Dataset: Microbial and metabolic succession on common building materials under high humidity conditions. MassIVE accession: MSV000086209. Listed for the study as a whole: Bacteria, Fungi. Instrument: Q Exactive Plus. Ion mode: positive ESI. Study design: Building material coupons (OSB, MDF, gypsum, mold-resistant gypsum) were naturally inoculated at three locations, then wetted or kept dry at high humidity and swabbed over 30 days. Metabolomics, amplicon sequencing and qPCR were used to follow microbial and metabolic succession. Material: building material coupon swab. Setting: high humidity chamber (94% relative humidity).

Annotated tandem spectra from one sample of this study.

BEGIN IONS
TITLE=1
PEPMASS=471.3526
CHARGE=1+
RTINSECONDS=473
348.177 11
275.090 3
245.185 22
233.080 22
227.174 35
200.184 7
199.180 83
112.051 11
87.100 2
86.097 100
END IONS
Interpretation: C24H47N4O5+; most likely C24H46N4O5 as [M+H]+. No structure assigned. Estimated probability 0.96.
Assigned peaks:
86.097 C5H12N+
112.051 C4H6N3O+
199.180 C11H23N2O+
227.174 C12H23N2O2+
233.080 C13H13O4+
245.185 C12H25N2O3+

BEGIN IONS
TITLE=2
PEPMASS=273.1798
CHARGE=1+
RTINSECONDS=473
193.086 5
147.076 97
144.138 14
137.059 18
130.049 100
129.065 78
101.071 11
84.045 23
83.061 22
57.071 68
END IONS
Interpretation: C13H24N2O4, [M+H]+, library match (level 2). SMILES CCCCCCCC(=O)NC(CCC(N)=O)C(=O)O No standard was run, so an isomer is possible.
Assigned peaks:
57.071 C4H9+
83.061 C4H7N2+
84.045 C4H6NO+
101.071 C4H9N2O+
129.065 C5H9N2O2+
130.049 C5H8NO3+
144.138 C8H18NO+
147.076 C5H11N2O3+

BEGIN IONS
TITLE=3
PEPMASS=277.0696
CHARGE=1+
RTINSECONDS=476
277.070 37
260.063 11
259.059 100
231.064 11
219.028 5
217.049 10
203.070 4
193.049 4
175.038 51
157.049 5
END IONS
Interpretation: Ion formula C14H13O6+; adduct and structure open. Estimated probability 1.00.
Assigned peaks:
157.049 C7H9O4+
175.038 C10H7O3+
193.049 C10H9O4+ loss of C4H4O2
203.070 C12H11O3+ loss of C2H2O3
217.049 C12H9O4+ loss of C2H4O2
219.028 C11H7O5+ loss of C3H6O
231.064 C13H11O4+ loss of CH2O2
259.059 C14H11O5+ loss of H2O
277.070 C14H13O6+ (precursor)

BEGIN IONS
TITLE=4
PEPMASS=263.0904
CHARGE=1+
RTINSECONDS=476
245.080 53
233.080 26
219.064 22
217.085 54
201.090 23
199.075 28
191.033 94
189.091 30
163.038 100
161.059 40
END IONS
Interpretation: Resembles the [M+H-H2O]+ spectrum of 3-(2,4-dihydroxypentyl)-8-hydroxy-6-methoxyisochromen-1-one (COc1cc(O)c2c(=O)oc(CC(O)CC(C)O)cc2c1, m/z 277.1071); the precursor differs by -CH2. Ion formula C14H15O5+. The formula is firmer than the structure.
Assigned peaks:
161.059 C10H9O2+
163.038 C9H7O3+
189.091 C12H13O2+ loss of C2H2O3
191.033 C10H7O4+ loss of C4H8O
199.075 C13H11O2+ loss of CH2O2 + H2O
217.085 C13H13O3+ loss of CH2O2
219.064 C12H11O4+ loss of C2H4O
233.080 C13H13O4+ loss of CH2O
245.080 C14H13O4+ loss of H2O

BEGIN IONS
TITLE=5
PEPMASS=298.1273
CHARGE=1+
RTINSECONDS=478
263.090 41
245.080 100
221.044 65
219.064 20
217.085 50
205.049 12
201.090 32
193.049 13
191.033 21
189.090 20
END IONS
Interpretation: C14H20NO6+; most likely C14H16O6 as [M+NH4]+. No structure assigned. Estimated probability 0.99.
Assigned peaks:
189.090 C12H13O2+
193.049 C10H9O4+
201.090 C13H13O2+ loss of CH7NO4
205.049 C11H9O4+ loss of C3H11NO2
217.085 C13H13O3+ loss of CH7NO3
219.064 C12H11O4+ loss of C2H9NO2
221.044 C11H9O5+ loss of C3H11NO
245.080 C14H13O4+ loss of 2 H2O + NH3
263.090 C14H15O5+ loss of H2O + NH3
Possible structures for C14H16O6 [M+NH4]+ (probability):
CC(O)CC(O)Cc1cc2cc(O)cc(O)c2c(=O)o1, p=0.49
something else, p=0.51

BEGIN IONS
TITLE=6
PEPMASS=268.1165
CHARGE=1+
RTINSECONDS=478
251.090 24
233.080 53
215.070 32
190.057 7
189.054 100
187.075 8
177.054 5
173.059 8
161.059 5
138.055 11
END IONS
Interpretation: C13H18NO5+; most likely C13H14O5 as [M+NH4]+. No structure assigned. Estimated probability 0.98.
Assigned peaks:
161.059 C10H9O2+
173.059 C11H9O2+ loss of C2H9NO3
177.054 C10H9O3+ loss of C3H9NO2
187.075 C12H11O2+ loss of CH7NO3
189.054 C11H9O3+ loss of C2H9NO2
215.070 C13H11O3+ loss of 2 H2O + NH3
233.080 C13H13O4+ loss of H2O + NH3
251.090 C13H15O5+ loss of NH3

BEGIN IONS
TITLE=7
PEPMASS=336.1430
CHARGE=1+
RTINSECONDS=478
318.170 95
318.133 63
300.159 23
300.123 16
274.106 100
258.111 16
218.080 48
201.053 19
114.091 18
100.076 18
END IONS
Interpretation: Ion formula C17H22NO6+; adduct and structure open. Estimated probability 0.94.
Assigned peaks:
100.076 C5H10NO+
114.091 C6H12NO+
218.080 C12H12NO3+
258.111 C15H16NO3+ loss of C2H6O3
274.106 C15H16NO4+ loss of C2H6O2
300.123 C17H18NO4+ loss of 2 H2O
318.133 C17H20NO5+ loss of H2O

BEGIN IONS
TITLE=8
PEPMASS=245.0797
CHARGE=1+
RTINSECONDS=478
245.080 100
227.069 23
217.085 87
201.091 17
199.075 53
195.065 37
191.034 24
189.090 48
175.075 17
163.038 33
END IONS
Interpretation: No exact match. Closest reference: 3-(2,4-dihydroxypentyl)-8-hydroxy-6-methoxyisochromen-1-one, COc1cc(O)c2c(=O)oc(CC(O)CC(C)O)cc2c1 ([M+H-2H2O]+ 259.0965), shifted by -14.0157 (-CH2). Ion formula C14H13O4+. The scaffold is a hypothesis. Co-elutes with 4, which gives this ion as a fragment: possibly formed in the source.
Assigned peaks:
163.038 C9H7O3+ loss of C5H6O
175.075 C11H11O2+ loss of C3H2O2
189.090 C12H13O2+ loss of C2O2
191.034 C10H7O4+ loss of C4H6
199.075 C13H11O2+ loss of CH2O2
201.091 C13H13O2+ loss of CO2
217.085 C13H13O3+ loss of CO
245.080 C14H13O4+ (precursor)

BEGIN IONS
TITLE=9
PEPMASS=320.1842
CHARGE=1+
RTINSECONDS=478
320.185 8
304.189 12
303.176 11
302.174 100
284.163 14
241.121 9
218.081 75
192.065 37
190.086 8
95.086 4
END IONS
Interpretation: Ion formula C18H26NO4+; adduct and structure open. Estimated probability 0.99.
Assigned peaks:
190.086 C11H12NO2+
192.065 C10H10NO3+
218.081 C12H12NO3+
241.121 C16H17O2+ loss of C2H9NO2
302.174 C18H24NO3+ loss of H2O
320.185 C18H26NO4+ (precursor)

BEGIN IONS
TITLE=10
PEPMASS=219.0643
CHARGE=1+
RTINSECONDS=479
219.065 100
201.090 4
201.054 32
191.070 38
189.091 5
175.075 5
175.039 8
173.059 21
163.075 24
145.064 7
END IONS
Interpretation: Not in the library, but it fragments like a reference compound (Cc1oc(=O)c2c(O)cc(O)c(C=O)c2c1C) offset by -15.9949 = -O. Ion C12H11O4+, neutral C12H10O4. Treat the relationship as a lead only. Possibly an in-source product of 5.
Assigned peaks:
145.064 C10H9O+ loss of C2H2O3
163.075 C10H11O2+ loss of C2O2
173.059 C11H9O2+ loss of CH2O2
175.039 C10H7O3+ loss of C2H4O
175.075 C11H11O2+ loss of CO2
191.070 C11H11O3+ loss of CO
201.054 C12H9O3+ loss of H2O
219.065 C12H11O4+ (precursor)

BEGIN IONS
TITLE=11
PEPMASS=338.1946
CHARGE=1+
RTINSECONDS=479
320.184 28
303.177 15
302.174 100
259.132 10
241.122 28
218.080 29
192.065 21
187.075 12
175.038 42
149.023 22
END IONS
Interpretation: C18H28NO5+; most likely C18H27NO5 as [M+H]+. No structure assigned. Estimated probability 0.95.
Assigned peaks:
149.023 C8H5O3+
175.038 C10H7O3+
192.065 C10H10NO3+
241.122 C16H17O2+ loss of C2H11NO3
259.132 C16H19O3+ loss of C2H9NO2
302.174 C18H24NO3+ loss of 2 H2O

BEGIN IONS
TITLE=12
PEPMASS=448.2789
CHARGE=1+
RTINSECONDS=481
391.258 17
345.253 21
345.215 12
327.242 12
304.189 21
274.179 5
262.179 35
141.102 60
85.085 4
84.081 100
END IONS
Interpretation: Ion formula probably C24H38N3O5+. Estimated probability 0.86.
Assigned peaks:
84.081 C5H10N+
141.102 C7H13N2O+
262.179 C16H24NO2+
327.242 C21H31N2O+
345.215 C20H29N2O3+
345.253 C21H33N2O2+
391.258 C22H35N2O4+ loss of C2H3NO

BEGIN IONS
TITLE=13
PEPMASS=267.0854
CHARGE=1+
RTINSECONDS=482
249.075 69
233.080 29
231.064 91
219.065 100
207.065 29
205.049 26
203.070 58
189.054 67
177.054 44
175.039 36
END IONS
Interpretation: Ion formula C13H15O6+; adduct and structure open. Estimated probability 1.00.
Assigned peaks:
175.039 C10H7O3+ loss of C3H8O3
177.054 C10H9O3+ loss of C3H6O3
189.054 C11H9O3+ loss of C2H6O3
203.070 C12H11O3+ loss of CH2O2 + H2O
205.049 C11H9O4+ loss of C2H6O2
207.065 C11H11O4+ loss of C2H4O2
219.065 C12H11O4+ loss of CH4O2
231.064 C13H11O4+ loss of 2 H2O
249.075 C13H13O5+ loss of H2O

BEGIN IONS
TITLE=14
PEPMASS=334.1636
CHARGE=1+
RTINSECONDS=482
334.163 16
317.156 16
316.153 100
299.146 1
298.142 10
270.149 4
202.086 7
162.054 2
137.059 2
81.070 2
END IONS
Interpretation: Ion formula C18H24NO5+; adduct and structure open. Estimated probability 0.93.
Assigned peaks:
202.086 C12H12NO2+
298.142 C18H20NO3+ loss of 2 H2O
316.153 C18H22NO4+ loss of H2O
334.163 C18H24NO5+ (precursor)

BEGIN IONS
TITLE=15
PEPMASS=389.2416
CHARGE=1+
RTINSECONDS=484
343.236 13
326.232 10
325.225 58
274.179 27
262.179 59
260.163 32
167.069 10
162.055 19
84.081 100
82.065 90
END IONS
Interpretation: C22H33N2O4+; most likely C22H32N2O4 as [M+H]+. No structure assigned. Estimated probability 0.81.
Assigned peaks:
82.065 C5H8N+
84.081 C5H10N+
162.055 C9H8NO2+
167.069 C9H11O3+
260.163 C16H22NO2+
262.179 C16H24NO2+
274.179 C17H24NO2+
325.225 C18H31NO4+•
343.236 C21H31N2O2+ loss of CH2O2

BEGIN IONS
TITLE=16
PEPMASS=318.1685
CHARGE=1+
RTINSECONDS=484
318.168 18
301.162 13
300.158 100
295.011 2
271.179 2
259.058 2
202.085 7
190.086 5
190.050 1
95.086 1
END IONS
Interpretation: Ion formula C18H24NO4+; adduct and structure open. Estimated probability 1.00.
Assigned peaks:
190.086 C11H12NO2+
202.085 C12H12NO2+
300.158 C18H22NO3+ loss of H2O
318.168 C18H24NO4+ (precursor)

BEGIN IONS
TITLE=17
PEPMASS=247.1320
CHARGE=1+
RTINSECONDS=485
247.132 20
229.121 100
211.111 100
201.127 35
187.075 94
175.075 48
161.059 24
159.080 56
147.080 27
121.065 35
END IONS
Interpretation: Ion formula C15H19O3+; adduct and structure open. Estimated probability 1.00.
Assigned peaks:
121.065 C8H9O+
147.080 C10H11O+
159.080 C11H11O+ loss of C4H8O2
161.059 C10H9O2+ loss of C5H10O
175.075 C11H11O2+ loss of C4H8O
187.075 C12H11O2+ loss of C3H8O
201.127 C14H17O+ loss of CH2O2
211.111 C15H15O+ loss of 2 H2O
229.121 C15H17O2+ loss of H2O
247.132 C15H19O3+ (precursor)

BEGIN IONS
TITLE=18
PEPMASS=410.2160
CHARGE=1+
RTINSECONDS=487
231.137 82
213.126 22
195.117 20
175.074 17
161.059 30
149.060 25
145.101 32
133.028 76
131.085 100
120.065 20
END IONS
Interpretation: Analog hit: Berkedrimane B | CC(=O)NC(C(=O)OC1CCC(C)(C)C2CC=C3C(=O)OCC3(O)C12C)C(C)C | [M+H]+ | delta +1.9793 | +O -CH2. So [M+H]+ of C21H31NO7. The scaffold is a hypothesis.
Assigned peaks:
120.065 C4H10NO3+
131.085 C10H11+
133.028 C8H5O2+
145.101 C11H13+
149.060 C9H9O2+
161.059 C10H9O2+
175.074 C11H11O2+
195.117 C15H15+
213.126 C15H17O+
231.137 C15H19O2+

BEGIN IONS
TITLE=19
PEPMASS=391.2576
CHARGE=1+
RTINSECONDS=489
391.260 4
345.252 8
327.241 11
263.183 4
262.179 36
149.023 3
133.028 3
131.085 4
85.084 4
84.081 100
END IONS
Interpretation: Ion formula C22H35N2O4+; adduct and structure open. Estimated probability 0.96.
Assigned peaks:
84.081 C5H10N+
262.179 C16H24NO2+
391.260 C22H35N2O4+ (precursor)

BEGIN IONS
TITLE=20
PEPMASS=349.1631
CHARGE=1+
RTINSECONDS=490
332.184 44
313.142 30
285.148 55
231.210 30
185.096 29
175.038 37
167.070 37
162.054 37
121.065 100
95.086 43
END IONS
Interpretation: C19H25O6+; most likely C19H24O6 as [M+H]+. No structure assigned. Estimated probability 0.91.
Assigned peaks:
95.086 C7H11+
121.065 C8H9O+
167.070 C9H11O3+
175.038 C10H7O3+
185.096 C13H13O+
285.148 C18H21O3+ loss of CH2O2 + H2O
313.142 C19H21O4+ loss of 2 H2O
Possible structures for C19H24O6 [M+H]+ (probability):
xanthanthusin E, CC(C)C1=C(O)C(C(=O)O)=C(C2(C)CCCC(C)(C)C2=O)C(=O)C1=O, p=0.05
Abybetaomicin H, CC1CC(C)C(=O)C2=C3OC4C(C)CC3(OC2=O)C(CCC1=O)C4O, p=0.05
something else, p=0.90

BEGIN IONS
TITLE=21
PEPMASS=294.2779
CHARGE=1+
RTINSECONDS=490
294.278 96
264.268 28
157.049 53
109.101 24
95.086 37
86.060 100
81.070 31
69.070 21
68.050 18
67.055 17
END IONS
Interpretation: Ion formula C19H36NO+; adduct and structure open. Estimated probability 0.97.
Assigned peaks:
67.055 C5H7+
68.050 C4H6N+
69.070 C5H9+
81.070 C6H9+
86.060 C4H8NO+
95.086 C7H11+
109.101 C8H13+
264.268 C18H34N+ loss of CH2O
294.278 C19H36NO+ (precursor)

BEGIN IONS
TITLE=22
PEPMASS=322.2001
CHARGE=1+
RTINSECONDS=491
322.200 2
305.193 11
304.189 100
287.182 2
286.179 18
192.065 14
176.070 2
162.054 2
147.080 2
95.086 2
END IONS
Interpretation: C18H28NO4+; most likely C18H27NO4 as [M+H]+. No structure assigned. Estimated probability 0.89.
Assigned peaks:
192.065 C10H10NO3+
286.179 C18H24NO2+ loss of 2 H2O
304.189 C18H26NO3+ loss of H2O
322.200 C18H28NO4+ (precursor)

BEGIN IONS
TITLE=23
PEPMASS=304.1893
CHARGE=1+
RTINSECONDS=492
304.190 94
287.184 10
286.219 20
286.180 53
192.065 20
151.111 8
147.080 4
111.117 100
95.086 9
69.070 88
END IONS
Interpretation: Ion formula C18H26NO3+; adduct and structure open. Estimated probability 0.99.
Assigned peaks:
69.070 C5H9+
95.086 C7H11+
111.117 C8H15+
147.080 C10H11O+
151.111 C10H15O+
192.065 C10H10NO3+
286.180 C18H24NO2+ loss of H2O
304.190 C18H26NO3+ (precursor)

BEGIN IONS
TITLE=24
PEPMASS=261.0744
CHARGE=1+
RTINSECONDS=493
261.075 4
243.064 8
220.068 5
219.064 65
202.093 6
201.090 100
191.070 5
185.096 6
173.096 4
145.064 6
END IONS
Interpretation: Ion formula C14H13O5+; adduct and structure open. Estimated probability 0.99.
Assigned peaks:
145.064 C10H9O+
173.096 C12H13O+ loss of C2O4
191.070 C11H11O3+ loss of C3H2O2
219.064 C12H11O4+ loss of C2H2O
243.064 C14H11O4+ loss of H2O
261.075 C14H13O5+ (precursor)

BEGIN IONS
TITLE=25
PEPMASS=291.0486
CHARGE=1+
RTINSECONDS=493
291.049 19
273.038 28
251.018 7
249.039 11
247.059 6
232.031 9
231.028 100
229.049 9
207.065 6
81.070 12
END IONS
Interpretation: C14H11O7+; most likely C14H10O7 as [M+H]+. No structure assigned. Estimated probability 0.91.
Assigned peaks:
207.065 C11H11O4+ loss of C3O3
229.049 C13H9O4+ loss of CH2O3
231.028 C12H7O5+ loss of C2H4O2
249.039 C12H9O6+ loss of C2H2O
251.018 C11H7O7+ loss of C3H4
273.038 C14H9O6+ loss of H2O
291.049 C14H11O7+ (precursor)
Possible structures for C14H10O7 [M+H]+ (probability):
CC(=O)C=Cc1coc2cc(O)c(O)c(C(=O)O)c2c1=O, p=0.12
Citromycetin, Cc1cc(=O)c2c(o1)-c1c(cc(O)c(O)c1C(=O)O)OC2, p=0.04
CC(=O)C=C(O)c1coc2cc(O)cc(C(=O)O)c2c1=O (in silico), p=0.04
something else, p=0.80

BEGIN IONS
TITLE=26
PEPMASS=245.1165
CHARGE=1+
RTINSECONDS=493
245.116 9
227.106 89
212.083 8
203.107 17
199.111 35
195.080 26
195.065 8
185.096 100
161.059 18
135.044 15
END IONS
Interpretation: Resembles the [M+H-H2O]+ spectrum of 8-hydroxy-3-(4-oxopentyl)-3,4-dihydroisochromen-1-one (CC(=O)CCCC1Cc2cccc(O)c2C(=O)O1, m/z 231.1016); the precursor differs by +CH2. Ion formula C15H17O3+. Reads as one more CH2 (methylated form or homolog). Treat the relationship as a lead only.
Assigned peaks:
135.044 C8H7O2+
161.059 C10H9O2+ loss of C5H8O
185.096 C13H13O+ loss of C2H4O2
195.080 C14H11O+ loss of CH6O2
199.111 C14H15O+ loss of CH2O2
203.107 C13H15O2+ loss of C2H2O
227.106 C15H15O2+ loss of H2O
245.116 C15H17O3+ (precursor)

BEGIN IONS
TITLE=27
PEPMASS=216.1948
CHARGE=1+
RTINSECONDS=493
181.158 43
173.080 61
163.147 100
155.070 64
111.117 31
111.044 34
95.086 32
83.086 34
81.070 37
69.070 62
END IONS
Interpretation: C12H26NO2+; most likely C12H22O2 as [M+NH4]+. No structure assigned. Estimated probability 0.94.
Assigned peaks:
69.070 C5H9+
81.070 C6H9+
83.086 C6H11+
95.086 C7H11+
111.117 C8H15+
163.147 C12H19+ loss of 2 H2O + NH3
181.158 C12H21O+ loss of H2O + NH3
Possible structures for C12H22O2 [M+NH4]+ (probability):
gamma-Dodecalactone, CCCCCCCCC1CCC(=O)O1, p=0.06
5-heptyl-3-methyloxolan-2-one, CCCCCCCC1CC(C)C(=O)O1, p=0.05
10-Methylundecan-4-olide, CC(C)CCCCCC1CCC(=O)O1, p=0.03
something else, p=0.86

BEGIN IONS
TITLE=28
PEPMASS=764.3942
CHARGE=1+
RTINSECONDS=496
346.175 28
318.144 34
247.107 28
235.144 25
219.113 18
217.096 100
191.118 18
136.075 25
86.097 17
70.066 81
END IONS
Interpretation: [M+H]+ of C39H53N7O9; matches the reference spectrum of C1(=O)NC(C)C(=O)NC(Cc2ccc(O)cc2)C(=O)Nc2ccccc2C(=O)NC(C(C)C)C(=O)N2CCCC2C(=O)NC(C(C)CC)C(=O)NC1C(C)O. A positional isomer or stereoisomer could give the same spectrum.
Assigned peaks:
70.066 C4H8N+
86.097 C5H12N+
136.075 C8H10NO+
191.118 C11H15N2O+
217.096 C12H13N2O2+
219.113 C12H15N2O2+
235.144 C13H19N2O2+
247.107 C13H15N2O3+
318.144 C16H20N3O4+

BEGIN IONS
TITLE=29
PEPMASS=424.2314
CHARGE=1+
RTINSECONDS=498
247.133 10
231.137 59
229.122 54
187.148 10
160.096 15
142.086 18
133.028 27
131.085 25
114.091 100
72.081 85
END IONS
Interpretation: C22H34NO7+; most likely C22H33NO7 as [M+H]+. No structure assigned. Likely class: Naphthofurans. Estimated probability 0.98.
Assigned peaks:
72.081 C4H10N+
114.091 C6H12NO+
131.085 C10H11+
133.028 C8H5O2+
142.086 C7H12NO2+
160.096 C7H14NO3+
187.148 C14H19+
229.122 C15H17O2+
231.137 C15H19O2+
247.133 C15H19O3+

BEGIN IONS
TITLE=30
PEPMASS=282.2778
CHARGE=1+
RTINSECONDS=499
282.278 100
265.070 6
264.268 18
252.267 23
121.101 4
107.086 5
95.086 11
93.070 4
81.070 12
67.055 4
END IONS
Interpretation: Ion formula C18H36NO+; adduct and structure open. Estimated probability 1.00.
Assigned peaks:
67.055 C5H7+
81.070 C6H9+
93.070 C7H9+
95.086 C7H11+
107.086 C8H11+
121.101 C9H13+
252.267 C17H34N+ loss of CH2O
264.268 C18H34N+ loss of H2O
282.278 C18H36NO+ (precursor)
